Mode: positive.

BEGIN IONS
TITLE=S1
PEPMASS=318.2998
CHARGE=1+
88.0757 11 C4H10NO+
118.0859 5 C5H12NO2+
122.0811 10 C4H12NO3+ (C14H28 lost)
270.2791 55 C17H36NO+ (CH4O2 lost)
270.8697 1
300.2902 5 C18H38NO2+ (H2O lost)
318.3003 100 precursor
END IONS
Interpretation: Composition C18H40NO3+; not identified further. Retention 321 s.
Chance of each structure for C18H39NO3 [M+H]+: N,N-bis(2-hydroxyethyl)tetradecan-1-amine oxide, CCCCCCCCCCCCCC[N+]([O-])(CCO)CCO (27%); something else (73%)

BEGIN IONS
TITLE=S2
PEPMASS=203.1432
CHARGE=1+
83.0490 3
109.1010 3
119.0861 3
133.1011 4
143.0854 2
155.0861 5 C12H11+ (C2H8O lost)
157.1013 9 C12H13+ (C2H6O lost)
159.1169 6 C12H15+ (C2H4O lost)
161.0958 2
161.1324 4
170.1089 54 C13H14+•
173.1316 5 C13H17+ (CH2O lost)
185.1324 100 C14H17+ (H2O lost)
203.1430 73 precursor
END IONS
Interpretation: Composition C14H19O+; not identified further. Retention 329 s.

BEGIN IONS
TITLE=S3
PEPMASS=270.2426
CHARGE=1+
81.0702 8 C6H9+ (C10H23NO2 lost)
83.0856 100 C6H11+ (C10H21NO2 lost)
93.0695 5 C7H9+ (C9H23NO2 lost)
93.0947 4
95.0855 9 C7H11+ (C9H21NO2 lost)
97.0649 9 C6H9O+ (C10H23NO lost)
100.1120 49 C6H14N+ (C10H18O2 lost)
118.1224 32 C6H16NO+ (C10H16O lost)
153.1274 37 C10H17O+ (C6H15NO lost)
171.1378 5 C10H19O2+ (C6H13N lost)
253.2156 9 C16H29O2+ (NH3 lost)
259.3117 4
270.2423 42 precursor
END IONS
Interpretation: Composition C16H32NO2+; not identified further. Retention 331 s.

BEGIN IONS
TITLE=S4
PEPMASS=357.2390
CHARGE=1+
171.0139 9
255.1324 2
271.1292 17 C12H19N2O5+ (C6H14 lost)
339.2282 100 C18H31N2O4+ (H2O lost)
341.2065 15 C17H29N2O5+ (CH4 lost)
357.2387 51 precursor
END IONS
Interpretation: Formula C18H32N2O5 ([M+H]+), rings plus double bonds: 4. No structure assigned. Retention 334 s.

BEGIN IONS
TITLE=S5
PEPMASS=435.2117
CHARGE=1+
115.0753 40 C6H11O2+
141.0885 3
146.9817 40 C2H5NaO4P+
203.0441 9 C6H13NaO4P+
221.0549 16 C6H15NaO5P+
321.1437 100 C12H27NaO6P+ (C6H10O2 lost)
435.2144 6 precursor
END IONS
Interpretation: C18H37NaO8P+; most likely C18H37O8P as [M+Na]+. No structure assigned. Class: Organic phosphoric acids and derivatives. Retention 347 s.
Chance of each structure for C18H37O8P [M+Na]+: bis(2-butoxyethyl) 2-(4-oxobutoxy)ethyl phosphate, CCCCOCCOP(=O)(OCCOCCCC)OCCOCCCC=O (11%); CCCCOCCOP(=O)(OCCOCCCC)OCCOC(=O)CCC (in silico) (8%); CCCCOCCOP(=O)(OCCOCCCC)OCCOC(=O)C(C)C (in silico) (3%); something else (78%)

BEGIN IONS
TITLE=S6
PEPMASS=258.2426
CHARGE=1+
212.2380 9 C14H30N+ (CH2O2 lost)
230.2479 100 C14H32NO+ (CO lost)
240.2319 29 C15H30NO+ (H2O lost)
240.2676 8
248.0818 4
258.2428 61 precursor
END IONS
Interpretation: C15H32NO2+; most likely C15H31NO2 as [M+H]+. No structure assigned. Retention 354 s.

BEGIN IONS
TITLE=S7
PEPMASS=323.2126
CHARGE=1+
83.0857 3
91.0542 100 C7H7+
95.0854 2
106.0652 3
109.1014 2
120.0805 3
181.1012 14 C14H13+ (C7H14N2O lost)
198.1276 36 C14H16N+ (C7H11NO lost)
265.1052 4
323.2122 39 precursor
END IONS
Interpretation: C21H27N2O+; most likely C21H26N2O as [M+H]+. No structure assigned. Class: Benzene and substituted derivatives. Retention 355 s.
Chance of each structure for C21H26N2O [M+H]+: 3-Cyclohexyl-1,1-dibenzylurea, O=C(NC1CCCCC1)N(Cc1ccccc1)Cc1ccccc1 (35%); something else (65%)

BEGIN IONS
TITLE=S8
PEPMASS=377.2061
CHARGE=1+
123.0803 2 C8H11O+
141.0889 3 C6H14NaO2+
146.9714 2
146.9818 14 C2H5NaO4P+
203.0441 3 C6H13NaO4P+ (C10H22O2 lost)
221.0552 9 C6H15NaO5P+ (C10H20O lost)
277.1172 17 C10H23NaO5P+ (C6H12O lost)
289.2514 6
297.2397 7 C16H34NaO3+ (HPO3 lost)
315.2653 3
321.0627 1
321.1430 13 C12H27NaO6P+ (C4H8 lost)
359.2557 7
377.2066 100 precursor
END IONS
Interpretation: C16H35NaO6P+; most likely C16H35O6P as [M+Na]+. No structure assigned. Class: Organic phosphoric acids and derivatives. Retention 359 s.
Chance of each structure for C16H35O6P [M+Na]+: CCCCOCCOP(=O)(OCCCC)OCCOCCCC (in silico) (22%); something else (78%)

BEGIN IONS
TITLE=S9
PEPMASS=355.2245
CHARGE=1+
83.0856 26 C6H11+
95.0855 6 C7H11+
97.1013 3
98.9841 45 H4O4P+
101.0961 40 C6H13O+
109.1012 13 C8H13+
123.1167 5 C9H15+
124.9997 11 C2H6O4P+
143.0104 22 C2H8O5P+
151.1481 4 C11H19+
199.0729 100 C6H16O5P+ (C10H20O lost)
255.1354 27 C10H24O5P+ (C6H12O lost)
299.1617 13 C12H28O6P+ (C4H8 lost)
355.2232 9 precursor
END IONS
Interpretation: C16H36O6P+; most likely C16H35O6P as [M+H]+. No structure assigned. Class: Organic phosphoric acids and derivatives. Retention 360 s.
Chance of each structure for C16H35O6P [M+H]+: CCCCOCCOP(=O)(OCCCC)OCCOCCCC (in silico) (22%); something else (78%)

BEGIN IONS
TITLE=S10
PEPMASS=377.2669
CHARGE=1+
86.9902 2
109.1014 2 C8H13+
123.0799 3 C8H11O+
164.9409 2
226.8926 3
289.2498 32 C18H34NaO+ (C3H4O3 lost)
297.3715 2
300.9295 2
315.2665 7 C20H36NaO+ (CH2O3 lost)
331.2634 2
332.6809 2
359.2550 32 C21H36NaO3+ (H2O lost)
365.4057 2
377.2666 100 precursor
END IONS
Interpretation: C21H38NaO4+; most likely C21H38O4 as [M+Na]+. No structure assigned. Retention 362 s.
Chance of each structure for C21H38O4 [M+Na]+: Rioprostil, CCCCC(C)(O)CC=CC1C(O)CC(=O)C1CCCCCCCO (12%); CCCCC(CC)CC(C)=CC1(CC)CC(CC)C(CC(=O)O)OO1 (6%); something else (82%)

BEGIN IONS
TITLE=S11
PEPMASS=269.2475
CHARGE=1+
81.0700 23 C6H9+ (C11H24O2 lost)
83.0856 27 C6H11+ (C11H22O2 lost)
95.0855 41 C7H11+ (C10H22O2 lost)
107.0855 21 C8H11+ (C9H22O2 lost)
109.1012 100 C8H13+ (C9H20O2 lost)
111.1168 22 C8H15+ (C9H18O2 lost)
121.1011 27 C9H13+ (C8H20O2 lost)
123.1167 72 C9H15+ (C8H18O2 lost)
127.1117 20 C8H15O+ (C9H18O lost)
135.1168 21 C10H15+ (C7H18O2 lost)
137.1324 40 C10H17+ (C7H16O2 lost)
149.1324 26
163.1481 21
191.1793 25 C14H23+ (C3H10O2 lost)
END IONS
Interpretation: C17H33O2+; most likely C17H32O2 as [M+H]+. No structure assigned. Retention 370 s.

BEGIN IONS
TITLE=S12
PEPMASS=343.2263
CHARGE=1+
81.0701 10 C6H9+
95.0855 24 C7H11+
105.0699 62 C8H9+
109.1012 49 C8H13+
125.0960 9 C8H13O+
135.1167 10 C10H15+
137.0963 9 C9H13O+
139.0755 29 C8H11O2+
149.1326 39 C11H17+ (C11H14O3 lost)
151.1482 26 C11H19+ (C11H12O3 lost)
167.1432 28 C11H19O+ (C11H12O2 lost)
195.1380 100 C12H19O2+ (C10H12O lost)
297.2220 14 C21H29O+ (CH2O2 lost)
343.2237 10 precursor
END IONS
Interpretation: Composition C22H31O3+; not identified further. Retention 383 s.

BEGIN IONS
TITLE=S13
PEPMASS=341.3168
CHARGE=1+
85.0762 19 C4H9N2+
86.0602 100 C4H8NO+
95.0856 4 C7H11+
103.0866 31 C4H11N2O+
115.0629 3
123.1165 3
154.9140 3
209.0789 3
281.2953 16 C18H37N2+ (C2H4O2 lost)
282.2789 18 C18H36NO+ (C2H5NO lost)
341.3130 13 precursor
END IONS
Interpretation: C20H41N2O2+; most likely C20H40N2O2 as [M+H]+. No structure assigned. Retention 397 s.
Chance of each structure for C20H40N2O2 [M+H]+: CCCCCCCCCCCCCCCC(=O)NCCNC(C)=O (in silico) (20%); something else (80%)

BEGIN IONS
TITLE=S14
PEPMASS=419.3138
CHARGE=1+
86.9526 4
88.1107 4
149.0242 5
331.2973 32 C21H40NaO+ (C3H4O3 lost)
334.9377 4
344.7408 5
357.3127 7 C23H42NaO+ (CH2O3 lost)
401.3034 37 C24H42NaO3+ (H2O lost)
419.3135 100 precursor
END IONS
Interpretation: C24H44NaO4+; most likely C24H44O4 as [M+Na]+. No structure assigned. Retention 408 s.

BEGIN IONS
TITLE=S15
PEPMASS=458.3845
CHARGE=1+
83.0857 37 C6H11+
100.1120 17 C6H14N+
107.0854 2
118.1226 100 C6H16NO+
135.1168 6 C10H15+
144.1018 6 C7H14NO2+
153.1273 5 C10H17O+
252.2324 7 C16H30NO+
270.2428 74 C16H32NO2+ (C10H20O3 lost)
288.2537 10 C16H34NO3+ (C10H18O2 lost)
END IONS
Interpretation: Composition C26H52NO5+; not identified further. Class: Fatty Acyls. Retention 411 s.

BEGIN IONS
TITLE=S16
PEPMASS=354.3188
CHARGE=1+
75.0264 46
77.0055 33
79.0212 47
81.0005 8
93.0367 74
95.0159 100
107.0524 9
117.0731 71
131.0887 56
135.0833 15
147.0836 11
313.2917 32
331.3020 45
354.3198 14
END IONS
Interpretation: Unknown. Retention 425 s.

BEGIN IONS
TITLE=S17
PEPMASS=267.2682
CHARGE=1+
79.0543 6 C6H7+ (C12H28O lost)
81.0700 56 C6H9+ (C12H26O lost)
83.0856 48 C6H11+ (C12H24O lost)
85.1012 7 C6H13+ (C12H22O lost)
95.0855 100 C7H11+ (C11H24O lost)
97.1013 30 C7H13+ (C11H22O lost)
109.1011 60 C8H13+ (C10H22O lost)
111.1169 9 C8H15+ (C10H20O lost)
123.0808 7
123.1168 17 C9H15+ (C9H20O lost)
204.0914 4
209.0798 5
209.1171 7
END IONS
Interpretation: Composition C18H35O+; not identified further. Retention 437 s.
Chance of each structure for C18H36O2 [M+H-H2O]+: stearic acid, CCCCCCCCCCCCCCCCCC(=O)O (10%); something else (90%)

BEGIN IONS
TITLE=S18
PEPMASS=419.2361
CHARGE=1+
82.9716 2
90.9637 2
95.0854 2
159.1572 3
175.9743 2
251.0466 100 C12H12O4P+ (C12H24 lost)
307.1088 41 C16H20O4P+ (C8H16 lost)
339.2864 12
363.1713 28 C20H28O4P+ (C4H8 lost)
END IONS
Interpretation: Composition C24H36O4P+; not identified further. Class: Organic phosphoric acids and derivatives. May be an in-source fragment. Retention 438 s.

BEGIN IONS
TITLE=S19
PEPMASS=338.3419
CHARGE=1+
81.0700 52 C6H9+
83.0857 82 C6H11+
95.0855 57 C7H11+
97.1012 76 C7H13+
107.0853 30 C8H11+
109.1013 38 C8H13+
111.1169 43 C8H15+
121.1011 45 C9H13+
123.1166 28 C9H15+
135.1167 40 C10H15+
149.1325 34 C11H17+ (C11H27NO lost)
303.3045 37 C22H39+ (H2O + NH3 lost)
321.3158 40 C22H41O+ (NH3 lost)
338.3419 100 precursor
END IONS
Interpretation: Composition C22H44NO+; not identified further. Class: Fatty Acyls. Retention 459 s.

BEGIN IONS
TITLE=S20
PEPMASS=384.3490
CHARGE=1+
81.0698 15 C6H9+
83.0856 25 C6H11+
95.0856 22 C7H11+
97.1012 36 C7H13+
107.0857 9 C8H11+
109.1014 15 C8H13+
111.1164 15 C8H15+
121.1011 14 C9H13+
123.1172 12 C9H15+
177.1629 11 C13H21+
211.9822 9
303.3041 18 C22H39+ (CH7NO3 lost)
321.3152 32 C22H41O+ (CH5NO2 lost)
338.3414 100 C22H44NO+ (CH2O2 lost)
END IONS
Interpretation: C23H46NO3+; most likely C23H45NO3 as [M+H]+. No structure assigned. Retention 460 s.
Chance of each structure for C23H45NO3 [M+H]+: 23-amino-23-oxotricosanoic acid, NC(=O)CCCCCCCCCCCCCCCCCCCCCC(=O)O (14%); something else (86%)

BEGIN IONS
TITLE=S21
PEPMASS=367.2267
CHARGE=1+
175.1481 4 C13H19+ (C11H12O3 lost)
193.0840 4
237.0906 52 C16H13O2+ (C8H18O lost)
255.1027 20 C16H15O3+ (C8H16 lost)
265.1389 5
269.1545 5 C18H21O2+ (C6H10O lost)
277.7087 5
293.1539 37 C20H21O2+ (C4H10O lost)
309.1848 9 C21H25O2+ (C3H6O lost)
311.1644 15 C20H23O3+ (C4H8 lost)
321.2202 18 C23H29O+ (CH2O2 lost)
339.2326 4 C23H31O2+ (CO lost)
349.2162 100 C24H29O2+ (H2O lost)
367.2267 48 precursor
END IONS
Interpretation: Composition C24H31O3+; not identified further. Retention 462 s.

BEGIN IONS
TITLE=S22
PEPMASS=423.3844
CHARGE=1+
81.0700 25 C6H9+
83.0856 36 C6H11+
95.0854 50 C7H11+
97.1013 38 C7H13+
107.0856 18 C8H11+
109.1012 100 C8H13+
111.1170 27 C8H15+
121.1012 20 C9H13+
123.1168 62 C9H15+
137.0964 27 C9H13O+
137.1326 28 C10H17+
151.1481 44 C11H19+
163.1481 18 C12H19+
405.3736 69 C27H49O2+ (H2O lost)
END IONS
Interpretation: Ion formula probably C27H51O3+. Retention 477 s.

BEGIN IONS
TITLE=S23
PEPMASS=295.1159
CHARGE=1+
81.0700 4 C6H9+
121.1002 5
151.1122 4 C10H15O+ (C3H5NaO5 lost)
179.0676 12 C8H12NaO3+ (C5H8O3 lost)
195.0993 10 C9H16NaO3+ (C4H4O3 lost)
207.0995 13 C10H16NaO3+ (C3H4O3 lost)
218.8708 5
237.1095 19 C11H18NaO4+ (C2H2O2 lost)
241.1949 5
277.1451 5
295.1151 100 precursor
END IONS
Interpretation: Composition C13H20NaO6+; not identified further. Retention 484 s.

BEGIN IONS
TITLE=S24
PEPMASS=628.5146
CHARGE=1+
83.0856 37 C6H11+
93.0700 4
97.0649 4
100.1120 21 C6H14N+
107.0855 4 C8H11+
118.1226 100 C6H16NO+
135.1167 10 C10H15+
142.1227 4 C8H16NO+
144.1019 9 C7H14NO2+
153.1273 18 C10H17O+
171.1378 5 C10H19O2+
252.2322 41 C16H30NO+
270.2427 95 C16H32NO2+
288.2530 12 C16H34NO3+
END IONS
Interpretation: Composition C36H70NO7+; not identified further. Class: Fatty Acyls. Retention 495 s.

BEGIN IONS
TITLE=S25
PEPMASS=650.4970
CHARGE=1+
211.1304 2
292.2244 28 C16H31NNaO2+
381.2612 12 C20H38NaO5+
462.3550 64 C26H49NNaO4+ (C10H20O3 lost)
650.4961 100 precursor
END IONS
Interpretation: C36H69NNaO7+; most likely C36H69NO7 as [M+Na]+. No structure assigned. Class: Fatty Acyls. Retention 495 s.

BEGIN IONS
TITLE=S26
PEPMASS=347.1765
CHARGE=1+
91.0543 3
95.0491 22
141.0099 3
235.0519 100 C12H12O3P+ (C8H16 lost)
291.1144 37 C16H20O3P+ (C4H8 lost)
347.1781 18 precursor
END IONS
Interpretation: C20H28O3P+; most likely C20H27O3P as [M+H]+. No structure assigned. Class: Benzene and substituted derivatives. Retention 503 s.
Chance of each structure for C20H27O3P [M+H]+: CC(C)(C)c1ccc(O[PH](=O)Oc2ccc(C(C)(C)C)cc2)cc1 (in silico) (11%); bis(4-butan-2-ylphenyl) hydrogen phosphite, CCC(C)c1ccc(OP(O)Oc2ccc(C(C)CC)cc2)cc1 (6%); bis(3-tert-butylphenyl) hydrogen phosphite, CC(C)(C)c1cccc(OP(O)Oc2cccc(C(C)(C)C)c2)c1 (4%); CC(C)(C)c1ccccc1O[PH](=O)Oc1ccccc1C(C)(C)C (in silico) (3%); (4-tert-butylphenoxy)-(4-tert-butylphenyl)phosphinic acid, CC(C)(C)c1ccc(OP(=O)(O)c2ccc(C(C)(C)C)cc2)cc1 (3%); something else (73%)

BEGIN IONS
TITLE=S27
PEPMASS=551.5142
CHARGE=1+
179.0348 2
281.2956 30 C18H37N2+
282.2791 97 C18H36NO+
295.2743 38 C18H35N2O+
296.2585 100 C18H34NO2+
298.3465 2
299.3046 14 C18H39N2O+
313.2858 12 C18H37N2O2+
538.8845 2
551.5146 27 precursor
END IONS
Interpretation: Ion formula probably C34H67N2O3+. Retention 510 s.

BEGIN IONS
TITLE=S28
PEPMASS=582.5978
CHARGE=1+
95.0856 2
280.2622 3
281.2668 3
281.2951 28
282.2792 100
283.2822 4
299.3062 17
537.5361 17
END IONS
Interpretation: Unknown. Retention 527 s.

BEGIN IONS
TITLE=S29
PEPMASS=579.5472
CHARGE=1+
280.2632 2
281.2953 25 C18H37N2+
282.2791 100 C18H36NO+
295.2746 9 C18H35N2O+
296.2583 24 C18H34NO2+
299.3057 13 C18H39N2O+
309.3262 6 C20H41N2+
310.3105 26 C20H40NO+
323.3055 34 C20H39N2O+
324.2897 84 C20H38NO2+
327.3367 3
341.3160 9 C20H41N2O2+
561.5330 4
579.5461 37 precursor
END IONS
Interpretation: C36H71N2O3+; most likely C36H70N2O3 as [M+H]+. No structure assigned. Class: Fatty Acyls. Retention 532 s.
Chance of each structure for C36H70N2O3 [M+H]+: CCCCCCCCCCCCCCCC(=O)NCCN(C(C)=O)C(=O)CCCCCCCCCCCCCCC (in silico) (22%); something else (78%)

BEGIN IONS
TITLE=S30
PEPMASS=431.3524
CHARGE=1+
95.0855 9 C7H11+
137.0596 9 C8H9O2+
151.0756 33 C9H11O2+
165.0547 11 C9H9O3+
165.0912 13 C10H13O2+
167.0704 100 C9H11O3+
179.0703 8 C10H11O3+
189.0917 11 C12H13O2+
193.0863 15 C11H13O3+
195.1010 6 C11H15O3+
203.1071 8 C13H15O2+
207.1017 14 C12H15O3+
221.1171 7 C13H17O3+
431.3523 30 precursor
END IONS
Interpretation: Composition C28H47O3+; not identified further. Retention 532 s.

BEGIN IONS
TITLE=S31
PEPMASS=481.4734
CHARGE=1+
197.2015 4 C12H25N2+
198.1852 16 C12H24NO+
215.2132 3
225.2326 23 C14H29N2+
226.2167 96 C14H28NO+
243.2435 16 C14H31N2O+
254.2481 4
281.2664 2
281.2953 24 C18H37N2+
282.2793 100 C18H36NO+ (C12H25NO lost)
299.3055 15 C18H39N2O+ (C12H22O lost)
309.3269 4 C20H41N2+ (C10H20O2 lost)
310.3112 15 C20H40NO+ (C10H21NO lost)
481.4733 18 precursor
END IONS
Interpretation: C30H61N2O2+; most likely C30H60N2O2 as [M+H]+. No structure assigned. Retention 535 s.
Chance of each structure for C30H60N2O2 [M+H]+: CCCCCCCCCCCCCCCC(=O)NCCNC(=O)CCCCCCCCCCC (in silico) (18%); something else (82%)

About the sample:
Mass spectrometer: Q Exactive
Run type: blank
Study: Homechem LCMS data
MassIVE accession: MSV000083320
